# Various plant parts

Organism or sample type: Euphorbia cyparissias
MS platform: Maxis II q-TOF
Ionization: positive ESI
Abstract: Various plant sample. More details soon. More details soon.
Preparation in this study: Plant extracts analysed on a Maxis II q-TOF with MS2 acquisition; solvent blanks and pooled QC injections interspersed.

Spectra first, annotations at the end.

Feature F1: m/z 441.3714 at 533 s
95.0478 : 3.1% C6H7O+
95.0868 : 4.0% C7H11+
109.1014 : 15.2% C8H13+
119.0862 : 3.0% C9H11+
121.1006 : 2.8%
123.0792 : 2.7% C8H11O+
123.1162 : 3.3% C9H15+
133.1008 : 3.5%
135.1164 : 7.7% C10H15+
137.1327 : 4.6% C10H17+
147.1154 : 5.2% C11H15+
149.1322 : 5.1% C11H17+
159.1165 : 3.2% C12H15+
161.1312 : 3.0% C12H17+
163.1471 : 5.3% C12H19+
165.1275 : 14.2% C11H17O+
175.1470 : 5.3% C13H19+
177.1639 : 3.6% C13H21+
187.1457 : 2.7% C14H19+
189.1638 : 10.7% C14H21+
191.1774 : 5.6% C14H23+
201.1638 : 3.3% C15H21+
205.1571 : 3.7% C14H21O+
205.1946 : 3.3% C15H25+
207.1742 : 3.1% C14H23O+
215.1809 : 3.3% C16H23+
217.1940 : 4.7% C16H25+
301.2514 : 66.9% C21H33O+
302.2549 : 9.6%
341.2814 : 3.4% C24H37O+
405.3486 : 6.7% C30H45+
422.3536 : 2.9%
423.3594 : 44.2% C30H47O+
424.3622 : 6.9%
441.3720 : 100.0% C30H49O2+ (precursor)
Feature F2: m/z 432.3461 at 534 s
159.1169 : 4.1% C12H15+
187.1482 : 5.7% C14H19+
191.1426 : 4.9% C13H19O+
209.1530 : 5.5% C13H21O2+
379.2986 : 7.6% C27H39O+
397.3088 : 52.8% C27H41O2+
398.3131 : 10.7%
415.3201 : 100.0% C27H43O3+
416.3215 : 23.1%
432.3458 : 6.7% C27H46NO3+ (precursor)
Feature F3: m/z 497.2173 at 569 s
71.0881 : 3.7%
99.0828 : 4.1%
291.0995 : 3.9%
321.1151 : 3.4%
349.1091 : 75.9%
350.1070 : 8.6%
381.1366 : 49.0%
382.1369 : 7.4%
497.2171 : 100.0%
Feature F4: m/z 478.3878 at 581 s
111.1180 : 6.2% C8H15+
137.0601 : 38.3% C8H9O2+
155.0704 : 100.0% C8H11O3+
156.0723 : 4.5%
163.1474 : 4.3% C12H19+
307.2981 : 25.6% C21H39O+
431.3510 : 10.7% C28H47O3+
442.3716 : 7.1% C29H48NO2+
443.3550 : 10.7% C29H47O3+
460.3772 : 14.5% C29H50NO3+
461.3639 : 57.1% C29H49O4+
462.3710 : 10.9%
478.3900 : 14.8% C29H52NO4+ (precursor)
Feature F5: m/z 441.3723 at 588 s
95.0868 : 6.5% C7H11+
109.1006 : 9.3% C8H13+
119.0862 : 4.7% C9H11+
121.1003 : 4.6%
123.1164 : 4.1% C9H15+
135.1165 : 6.5% C10H15+
149.1334 : 8.5% C11H17+
161.1326 : 4.9% C12H17+
163.1481 : 6.9% C12H19+
167.1063 : 23.0% C10H15O2+
175.1466 : 4.4% C13H19+
177.1633 : 10.6% C13H21+
179.1422 : 12.9% C12H19O+
187.1460 : 7.4% C14H19+
189.1644 : 9.9% C14H21+
191.1786 : 7.2% C14H23+
201.1630 : 5.1% C15H21+
203.1805 : 8.3% C15H23+
205.1582 : 6.6% C14H21O+
205.1948 : 8.4% C15H25+
207.1733 : 7.5% C14H23O+
213.1650 : 4.1% C16H21+
215.1797 : 10.8% C16H23+
217.1938 : 11.9% C16H25+
219.2109 : 4.4% C16H27+
229.1959 : 4.2% C17H25+
231.1732 : 6.8% C16H23O+
231.2077 : 4.3% C17H27+
233.1909 : 8.9% C16H25O+
261.2216 : 6.8% C18H29O+
405.3506 : 35.4% C30H45+
406.3504 : 6.4%
422.3467 : 4.0%
423.3614 : 53.0% C30H47O+
424.3650 : 10.9%
441.3718 : 100.0% C30H49O2+ (precursor)

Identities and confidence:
F1 (441.3714): Ion C30H49O2+, likely [M+H]+ of C30H48O2; structure open. Likely class: Prenol lipids.
F2 (432.3461): Ion formula C27H46NO3+; adduct and structure open. Likely class: Steroids and steroid derivatives.
F3 (497.2173): Not annotated.
F4 (478.3878): Ion formula C29H52NO4+; adduct and structure open.
F5 (441.3723): Ion formula C30H49O2+; adduct and structure open.
